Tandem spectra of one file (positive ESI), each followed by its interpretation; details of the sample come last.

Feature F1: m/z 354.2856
59.0500 / 23% <C3H7O+>; 83.0863 / 1%; 87.0448 / 12% <C4H7O2+>; 89.0604 / 3%; 101.0968 / 3%; 103.0760 / 100% <C5H11O2+>; 104.0792 / 3%; 107.0709 / 1%; 119.0707 / 3%; 163.1332 / 3%; 175.1332 / 5% <C9H19O3+>; 354.2855 / 1% <precursor>
Call: Ion C17H40NO6+, likely [M+NH4]+ of C17H36O6; structure open. Class: Organooxygen compounds. Confidence 0.95. Observed at 1 s.
Possible structures for C17H36O6 [M+NH4]+ (probability): CCCCOCCOCCOCOCCOCCOCCCC (42%); something else (58%)

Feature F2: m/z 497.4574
55.0552 / 6% <C4H7+>; 57.0708 / 92% <C4H9+>; 59.0613 / 4%; 65.0555 / 3%; 71.0864 / 100% <C5H11+>; 83.0498 / 13% <C5H7O+>; 85.1020 / 68% <C6H13+>; 97.1020 / 4%; 99.1175 / 6% <C7H15+>; 101.0605 / 46% <C5H9O2+>; 111.0448 / 36% <C6H7O2+>; 111.1174 / 3%; 113.1330 / 4%; 129.0549 / 45% <C6H9O3+>; 147.0654 / 46% <C6H11O4+>; 164.9203 / 4%; 297.2419 / 15%; 311.2578 / 6%
Call: Ion formula C31H61O4+; adduct and structure open. Class: Fatty Acyls. Confidence 0.99. Observed at 3 s.

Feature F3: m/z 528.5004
55.0553 / 8% <C4H7+>; 57.0708 / 76% <C4H9+>; 59.0613 / 7%; 71.0864 / 100% <C5H11+>; 83.0499 / 3%; 85.1020 / 65% <C6H13+>; 88.1128 / 4%; 99.1173 / 10% <C7H15+>; 101.0604 / 42% <C5H9O2+>; 111.0446 / 37% <C6H7O2+>; 113.1331 / 7% <C8H17+>; 127.1480 / 3%; 129.0550 / 52% <C6H9O3+>; 147.0655 / 42% <C6H11O4+>; 311.2586 / 34%; 312.2628 / 3%; 329.2678 / 13%; 511.4736 / 13% <C32H63O4+ (loss of NH3)>
Call: Ion C32H66NO4+, likely [M+NH4]+ of C32H62O4; structure open. Class: Fatty Acyls. Confidence 0.99. Observed at 3 s.
Possible structures for C32H62O4 [M+NH4]+ (probability): bis(11-methyldodecyl) hexanedioate, CC(C)CCCCCCCCCCOC(=O)CCCCC(=O)OCCCCCCCCCCC(C)C (23%); ditridecyl hexanedioate, CCCCCCCCCCCCCOC(=O)CCCCC(=O)OCCCCCCCCCCCCC (6%); bis(3-butylnonyl) hexanedioate, CCCCCCC(CCCC)CCOC(=O)CCCCC(=O)OCCC(CCCC)CCCCCC (5%); something else (66%)

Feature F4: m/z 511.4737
55.0552 / 3%; 57.0708 / 76% <C4H9+>; 59.0613 / 4%; 71.0863 / 100% <C5H11+>; 80.9487 / 4%; 85.1019 / 72% <C6H13+>; 97.1020 / 4%; 99.1174 / 6% <C7H15+>; 101.0604 / 39% <C5H9O2+>; 111.0448 / 40% <C6H7O2+>; 129.0553 / 37% <C6H9O3+>; 134.0916 / 3%; 147.0653 / 32% <C6H11O4+>; 156.0635 / 4%; 311.2583 / 22% <C19H35O3+>; 318.8145 / 3%; 329.2698 / 13% <C19H37O4+>; 460.4915 / 3%
Call: Ion formula C32H63O4+; adduct and structure open. Class: Fatty Acyls. Confidence 0.98. Observed at 12 s.

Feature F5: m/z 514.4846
55.0551 / 4%; 57.0708 / 77% <C4H9+>; 59.0613 / 7%; 71.0864 / 100% <C5H11+>; 83.0499 / 8% <C5H7O+>; 85.1019 / 74% <C6H13+>; 99.1174 / 12% <C7H15+>; 101.0604 / 50% <C5H9O2+>; 111.0445 / 43% <C6H7O2+>; 113.1330 / 3%; 129.0552 / 51% <C6H9O3+>; 147.0654 / 40% <C6H11O4+>; 297.2430 / 26%; 301.1411 / 8%; 311.2587 / 21%; 315.2534 / 11% <C18H35O4+>; 329.2700 / 8% <C19H37O4+>; 497.4534 / 13%
Call: Ion C31H64NO4+, likely [M+NH4]+ of C31H60O4; structure open. Class: Fatty Acyls. Confidence 0.99. Observed at 14 s.
Possible structures for C31H60O4 [M+NH4]+ (probability): 1-O-dodecyl 6-O-tridecyl hexanedioate, CCCCCCCCCCCCCOC(=O)CCCCC(=O)OCCCCCCCCCCCC (11%); CC(C)CCCCCCCCCCOC(=O)CCCCC(=O)OCCCCCCCCCC(C)C (in silico) (4%); something else (85%)

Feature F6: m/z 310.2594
55.0551 / 2%; 57.0709 / 8% <C4H9+>; 59.0501 / 37% <C3H7O+>; 75.0450 / 4%; 87.0449 / 11% <C4H7O2+>; 89.0605 / 3%; 101.0968 / 5% <C6H13O+>; 103.0760 / 100% <C5H11O2+>; 104.0794 / 2%; 119.0709 / 5% <C5H11O3+>; 131.1069 / 14% <C7H15O2+>; 149.0240 / 3%; 163.1336 / 1%; 175.1329 / 2%; 237.1114 / 2%
Call: Ion C15H36NO5+, likely [M+NH4]+ of C15H32O5; structure open. Class: Organooxygen compounds. Confidence 0.97. Observed at 17 s.
Possible structures for C15H32O5 [M+NH4]+ (probability): CCCCOCCOCCOCOCCOCCCC (in silico) (19%); something else (81%)

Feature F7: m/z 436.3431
51.9284 / 1%; 57.0708 / 6% <C4H9+>; 59.0613 / 7%; 71.0863 / 16% <C5H11+>; 88.1129 / 4%; 92.0903 / 3%; 121.0428 / 2%; 121.0914 / 2%; 143.1077 / 2%; 149.0237 / 100% <C8H5O3+>; 150.0269 / 3%; 167.0344 / 14% <C8H7O4+>; 204.1087 / 2%; 217.1488 / 1%; 358.7757 / 2%
Call: Ion C26H46NO4+, likely [M+NH4]+ of C26H42O4; structure open. Class: Benzene and substituted derivatives. Confidence 0.95. Observed at 33 s.

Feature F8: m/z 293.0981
60.0453 / 3% <C2H6NO+>; 74.0608 / 7% <C3H8NO+>; 86.0608 / 12% <C4H8NO+>; 88.0400 / 9% <C3H6NO2+>; 102.0556 / 5% <C4H8NO2+>; 104.0712 / 2% <C4H10NO2+>; 114.0555 / 12% <C5H8NO2+>; 132.0659 / 72% <C5H10NO3+>; 133.0695 / 2%; 160.0607 / 100% <C6H10NO4+>; 161.0642 / 4%; 247.0928 / 3% <C9H15N2O6+ (loss of CH2O2)>; 293.0985 / 13% <precursor>
Call: Putatively EDTA (C10H16N2O8, [M+H]+): O=C(O)CN(CCN(CC(=O)O)CC(=O)O)CC(=O)O. Observed at 38 s.

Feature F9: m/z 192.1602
56.0504 / 3%; 58.0661 / 3%; 59.0500 / 11% <C3H7O+>; 69.0707 / 1%; 70.0659 / 3%; 81.0705 / 4% <C6H9+>; 82.9455 / 6%; 96.0815 / 3% <C6H10N+ (loss of C3H12O3)>; 98.0971 / 54% <C6H12N+ (loss of C3H10O3)>; 114.0919 / 5% <C6H12NO+ (loss of C3H10O2)>; 116.1075 / 21% <C6H14NO+ (loss of C3H8O2)>; 134.1182 / 3%; 138.1281 / 4% <C9H16N+ (loss of 3 H2O)>; 156.1386 / 27% <C9H18NO+ (loss of 2 H2O)>; 157.1417 / 3%; 174.1493 / 100% <C9H20NO2+ (loss of H2O)>; 175.1528 / 8%; 192.1599 / 88% <precursor>
Call: Triisopropanolamine, C9H21NO3, [M+H]+, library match (level 2). SMILES C(C)(O)CN(CC(C)O)CC(C)O. Observed at 41 s.

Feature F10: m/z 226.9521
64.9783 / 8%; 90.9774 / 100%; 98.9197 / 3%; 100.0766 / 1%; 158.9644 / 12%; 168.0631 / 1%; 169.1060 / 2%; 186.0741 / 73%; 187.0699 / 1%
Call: No confident match or formula. Observed at 42 s.

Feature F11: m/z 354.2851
57.0707 / 2%; 59.0500 / 23% <C3H7O+>; 80.9486 / 2%; 82.9457 / 2%; 83.0864 / 1%; 87.0448 / 12% <C4H7O2+>; 88.1128 / 3%; 89.0605 / 3%; 98.9196 / 1%; 101.0967 / 3%; 103.0760 / 100% <C5H11O2+>; 104.0793 / 3%; 119.0707 / 4%; 123.0422 / 2%; 163.1331 / 3%; 175.1333 / 4% <C9H19O3+>; 181.0837 / 1%; 223.1303 / 2%
Call: Ion C17H40NO6+, likely [M+NH4]+ of C17H36O6; structure open. Class: Organooxygen compounds. Confidence 0.94. Observed at 48 s.
Possible structures for C17H36O6 [M+NH4]+ (probability): CCCCOCCOCCOCOCCOCCOCCCC (42%); something else (58%)

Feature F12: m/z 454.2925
57.0709 / 1%; 59.0613 / 7%; 60.0817 / 8% <C3H10N+>; 71.0739 / 1%; 71.0865 / 1%; 85.1019 / 1%; 86.0972 / 29% <C5H12N+>; 88.1130 / 1%; 102.1284 / 11% <C6H16N+>; 104.1076 / 74% <C5H14NO+>; 105.1109 / 2%; 125.0003 / 14% <C2H6O4P+>; 184.0738 / 100% <C5H15NO4P+>; 185.0772 / 3%; 271.2262 / 3%; 436.2832 / 5% <C21H43NO6P+ (loss of H2O)>; 454.2936 / 32% <precursor>
Call: Level 3: LPC 13:0 | C21H44NO7P | [M+H]+. Observed at 74 s.

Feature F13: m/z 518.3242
60.0817 / 9% <C3H10N+>; 67.0551 / 1%; 71.0740 / 2%; 81.0707 / 1%; 86.0972 / 31% <C5H12N+>; 87.1006 / 1%; 89.0604 / 1%; 93.0706 / 2%; 102.1284 / 2%; 104.1076 / 83% <C5H14NO+>; 105.1111 / 2%; 119.0863 / 1%; 125.0003 / 15% <C2H6O4P+>; 147.0808 / 2%; 184.0738 / 100% <C5H15NO4P+>; 185.0769 / 2%; 500.3152 / 6% <C26H47NO6P+ (loss of H2O)>; 518.3253 / 40% <precursor>
Call: lysophosphatidylcholine; LPC 18:3; C26H48NO7P; [M+H]+. Observed at 74 s.

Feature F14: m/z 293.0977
56.0504 / 1% <C3H6N+>; 60.0453 / 2% <C2H6NO+>; 74.0608 / 7% <C3H8NO+>; 86.0608 / 11% <C4H8NO+>; 88.0400 / 7% <C3H6NO2+>; 102.0556 / 4% <C4H8NO2+>; 104.0715 / 1% <C4H10NO2+>; 114.0556 / 11% <C5H8NO2+>; 132.0660 / 79% <C5H10NO3+>; 133.0696 / 1%; 143.1426 / 1%; 160.0608 / 100% <C6H10NO4+>; 161.0642 / 4%; 247.0931 / 2% <C9H15N2O6+ (loss of CH2O2)>; 293.0987 / 14% <precursor>
Call: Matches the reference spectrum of EDTA. Formula C10H16N2O8, ion [M+H]+, structure O=C(O)CN(CCN(CC(=O)O)CC(=O)O)CC(=O)O. Class: Organic acids and derivatives / Carboxylic acids and derivatives. Observed at 76 s.

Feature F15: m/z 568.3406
60.0817 / 10% <C3H10N+>; 71.0739 / 3%; 86.0972 / 39% <C5H12N+>; 91.0549 / 1%; 92.0839 / 1%; 98.9850 / 1%; 104.1076 / 89% <C5H14NO+>; 105.1110 / 2%; 125.0003 / 16% <C2H6O4P+>; 184.0738 / 100% <C5H15NO4P+>; 185.0776 / 3%; 550.3292 / 5%; 568.3408 / 38% <precursor>
Call: lysophosphatidylcholine; LPC 22:6; C30H50NO7P; [M+H]+. Observed at 78 s.

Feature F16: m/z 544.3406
60.0817 / 4%; 86.0972 / 20% <C5H12N+>; 89.0606 / 2%; 102.1284 / 2%; 104.1077 / 3%; 125.0003 / 11% <C2H6O4P+>; 184.0738 / 100% <C5H15NO4P+>; 185.0775 / 2%; 526.3301 / 1%; 527.3587 / 1%; 544.3390 / 7% <precursor>
Call: Level 3: LPC 20:4 | C28H50NO7P | [M+H]+. Observed at 79 s.

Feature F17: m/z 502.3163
69.0707 / 5%; 79.0551 / 5% <C6H7+>; 81.0707 / 6%; 85.0655 / 11% <C5H9O+>; 89.0604 / 5%; 91.0549 / 13% <C7H7+>; 109.0654 / 5% <C7H9O+>; 111.0810 / 10%; 127.0759 / 7%; 133.1015 / 100% <C10H13+>; 134.1049 / 5%; 147.0807 / 5% <C10H11O+>; 149.0964 / 32% <C10H13O+>; 153.0912 / 8% <C9H13O2+>; 171.1019 / 17% <C9H15O3+>; 189.1126 / 16% <C9H17O4+>; 337.2020 / 5%; 485.3513 / 5%
Call: [M+NH4]+ of C29H40O6; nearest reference CCCc1ccc(C2OC(C(O)CO)C3OC(c4ccc(CCC)cc4)OC(CCC)C3O2)cc1, or a close isomer. Belongs to Benzenoids / Benzene and substituted derivatives. Observed at 99 s.

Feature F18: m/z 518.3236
57.0708 / 4% <C4H9+>; 60.0817 / 3% <C3H10N+>; 71.0739 / 2%; 71.0863 / 4% <C5H11+>; 85.1020 / 2%; 86.0972 / 20% <C5H12N+>; 89.0603 / 5%; 104.1077 / 100% <C5H14NO+>; 121.0654 / 2%; 133.0863 / 2%; 145.0680 / 2%; 146.9821 / 21% <C2H5NaO4P+>; 313.2745 / 11% <C19H37O3+>; 360.2102 / 3%; 459.2494 / 53% <C21H41NaO7P+ (loss of C3H9N)>; 460.2543 / 5%; 500.3633 / 3%; 518.3228 / 51% <precursor>
Call: LPC 16:0, C24H50NO7P, [M+Na]+ (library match). Class: lysophosphatidylcholine. Observed at 100 s.

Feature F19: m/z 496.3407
60.0817 / 7% <C3H10N+>; 71.0738 / 2%; 71.0866 / 1%; 86.0972 / 29% <C5H12N+>; 104.1077 / 90% <C5H14NO+>; 125.0004 / 16% <C2H6O4P+>; 184.0739 / 100% <C5H15NO4P+>; 258.1110 / 1%; 313.2752 / 2%; 478.3297 / 7% <C24H49NO6P+ (loss of H2O)>; 496.3411 / 41% <precursor>
Call: Lipid: LPC 16:0 (C24H50NO7P, [M+H]+). Observed at 103 s.

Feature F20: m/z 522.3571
60.0817 / 11% <C3H10N+>; 86.0972 / 31% <C5H12N+>; 104.1076 / 90% <C5H14NO+>; 105.1109 / 2%; 112.8399 / 1%; 125.0003 / 17% <C2H6O4P+>; 184.0739 / 100% <C5H15NO4P+>; 185.0771 / 2%; 339.2894 / 1%; 504.3443 / 6%; 522.3569 / 46% <precursor>
Call: LPC 18:1, C26H52NO7P, [M+H]+; lysophosphatidylcholine by its class-specific fragments. Observed at 109 s.

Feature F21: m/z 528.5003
57.0709 / 83% <C4H9+>; 59.0613 / 25%; 71.0864 / 100% <C5H11+>; 83.0503 / 5% <C5H7O+>; 85.1019 / 68% <C6H13+>; 88.1126 / 17%; 92.0843 / 7%; 101.0605 / 37% <C5H9O2+>; 111.0446 / 30% <C6H7O2+>; 129.0553 / 57% <C6H9O3+>; 147.0657 / 48% <C6H11O4+>; 219.9579 / 5%; 221.0855 / 5%; 311.2573 / 43%; 315.0019 / 4%; 326.1678 / 5%; 329.2696 / 9% <C19H37O4+>; 511.4760 / 8% <C32H63O4+ (loss of NH3)>
Call: Ion formula C32H66NO4+; adduct and structure open. Class: Fatty Acyls. Confidence 0.95. Observed at 127 s.

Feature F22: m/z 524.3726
60.0817 / 8% <C3H10N+>; 71.0739 / 2%; 71.0864 / 1%; 86.0972 / 29% <C5H12N+>; 104.1076 / 80% <C5H14NO+>; 105.1110 / 2%; 125.0002 / 15% <C2H6O4P+>; 184.0738 / 100% <C5H15NO4P+>; 185.0773 / 2%; 258.1103 / 1%; 341.3057 / 2%; 506.3624 / 6% <C26H53NO6P+ (loss of H2O)>; 524.3725 / 39% <precursor>
Call: Fragments are those of a lysophosphatidylcholine. Mass fits LPC 18:0, C26H54NO7P, as [M+H]+. Observed at 139 s.

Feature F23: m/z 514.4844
57.0708 / 80% <C4H9+>; 59.0613 / 33%; 71.0864 / 100% <C5H11+>; 85.1019 / 48% <C6H13+>; 88.1128 / 7%; 89.0605 / 21%; 99.1176 / 6% <C7H15+>; 101.0603 / 42% <C5H9O2+>; 111.0446 / 36% <C6H7O2+>; 129.0551 / 48% <C6H9O3+>; 133.0866 / 10%; 147.0653 / 35% <C6H11O4+>; 297.2433 / 21%; 311.2600 / 10%; 329.2713 / 8% <C19H37O4+>; 441.3235 / 6%; 497.3873 / 11%; 497.4571 / 8% <C31H61O4+ (loss of NH3)>
Call: Ion formula C31H64NO4+; adduct and structure open. Class: Fatty Acyls. Confidence 1.00. Observed at 140 s.

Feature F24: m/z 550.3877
59.0612 / 3%; 60.0816 / 10% <C3H10N+>; 71.0738 / 1%; 86.0972 / 32% <C5H12N+>; 104.1076 / 83% <C5H14NO+>; 105.1110 / 1%; 125.0002 / 14% <C2H6O4P+>; 184.0738 / 100% <C5H15NO4P+>; 185.0772 / 1%; 367.3227 / 1%; 532.3767 / 8% <C28H55NO6P+ (loss of H2O)>; 550.3879 / 44% <precursor>
Call: LPC 20:1, C28H56NO7P, [M+H]+; lysophosphatidylcholine by its class-specific fragments. Observed at 147 s.

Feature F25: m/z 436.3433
57.0708 / 4% <C4H9+>; 59.0613 / 4%; 71.0863 / 18% <C5H11+>; 88.1128 / 35%; 89.0606 / 9%; 89.1162 / 5%; 91.0106 / 2%; 92.0913 / 2%; 116.0685 / 2%; 149.0236 / 100% <C8H5O3+>; 150.0271 / 2%; 167.0339 / 17% <C8H7O4+>; 195.1237 / 12%; 393.2877 / 2%
Call: Ion formula C26H46NO4+; adduct and structure open. Class: Benzene and substituted derivatives. Confidence 1.00. Observed at 152 s.

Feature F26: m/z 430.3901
57.0708 / 9% <C4H9+>; 59.0501 / 7% <C3H7O+>; 59.0612 / 3%; 71.0865 / 9% <C5H11+>; 81.0707 / 7% <C6H9+>; 85.0653 / 2%; 85.1021 / 8% <C6H13+>; 95.0862 / 6% <C7H11+>; 96.0812 / 2%; 98.0971 / 37% <C6H12N+>; 109.1019 / 2%; 114.0917 / 6% <C6H12NO+>; 116.1076 / 11% <C6H14NO+>; 156.1386 / 34% <C9H18NO+>; 174.1492 / 76% <C9H20NO2+>; 297.2790 / 31% <C19H37O2+>; 298.2827 / 3%; 430.3900 / 100% <precursor>
Call: Ion C25H52NO4+, likely [M+H]+ of C25H51NO4; structure open. Class: Fatty Acyls. Confidence 0.97. Observed at 157 s.
Possible structures for C25H51NO4 [M+H]+ (probability): CCCCCCCCCCCCCCCC(=O)OC(C)CN(CC(C)O)CC(C)O (in silico) (19%); something else (81%)

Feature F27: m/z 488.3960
57.0708 / 14% <C4H9+>; 59.0614 / 4%; 60.0817 / 5%; 67.0553 / 1%; 85.1020 / 2%; 92.0847 / 1%; 102.1284 / 100%; 103.1316 / 8%; 109.1018 / 4% <C8H13+>; 127.1121 / 10% <C8H15O+>; 137.8196 / 1%; 245.1795 / 1%; 327.2534 / 19% <C19H35O4+>; 328.2572 / 1%
Call: Ion formula C27H54NO6+; adduct and structure open. Class: Glycerolipids. Confidence 1.00. Observed at 175 s.

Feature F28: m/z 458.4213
57.0708 / 19% <C4H9+>; 59.0613 / 9%; 69.0708 / 4% <C5H9+>; 71.0863 / 21% <C5H11+>; 81.0705 / 4% <C6H9+>; 85.1019 / 10% <C6H13+>; 97.1021 / 5% <C7H13+>; 98.0972 / 9% <C6H12N+>; 101.0604 / 7% <C5H9O2+>; 109.1014 / 4% <C8H13+>; 116.1073 / 6% <C6H14NO+>; 121.0660 / 4% <C8H9O+>; 156.1393 / 8% <C9H18NO+>; 164.1019 / 4%; 174.1495 / 34% <C9H20NO2+>; 325.3123 / 46% <C21H41O2+>; 374.7362 / 4%; 458.4218 / 100% <precursor>
Call: Ion formula C27H56NO4+; adduct and structure open. Class: Fatty Acyls. Confidence 0.98. Observed at 194 s.

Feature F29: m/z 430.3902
57.0709 / 10% <C4H9+>; 59.0499 / 4% <C3H7O+>; 69.0706 / 3%; 71.0864 / 5% <C5H11+>; 81.0707 / 4% <C6H9+>; 85.1019 / 5% <C6H13+>; 95.0863 / 4%; 96.0815 / 3%; 98.0971 / 36% <C6H12N+>; 114.0916 / 5% <C6H12NO+>; 116.1074 / 9% <C6H14NO+>; 156.1383 / 28% <C9H18NO+>; 174.1493 / 94% <C9H20NO2+>; 175.1524 / 3%; 256.8367 / 3%; 297.2791 / 32% <C19H37O2+>; 335.0608 / 3%; 430.3898 / 100% <precursor>
Call: Ion C25H52NO4+, likely [M+H]+ of C25H51NO4; structure open. Class: Fatty Acyls. Confidence 0.97. Observed at 202 s.
Possible structures for C25H51NO4 [M+H]+ (probability): CCCCCCCCCCCCCCCC(=O)OC(C)CN(CC(C)O)CC(C)O (in silico) (19%); something else (81%)

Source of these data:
Organism or sample type: Homo sapiens
Preparation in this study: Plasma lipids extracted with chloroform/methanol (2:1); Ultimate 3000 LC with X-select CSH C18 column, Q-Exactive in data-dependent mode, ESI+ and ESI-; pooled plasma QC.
Method: positive mode (ESI+)
Extract: chloroform/methanol (2:1)
Material: plasma
Study: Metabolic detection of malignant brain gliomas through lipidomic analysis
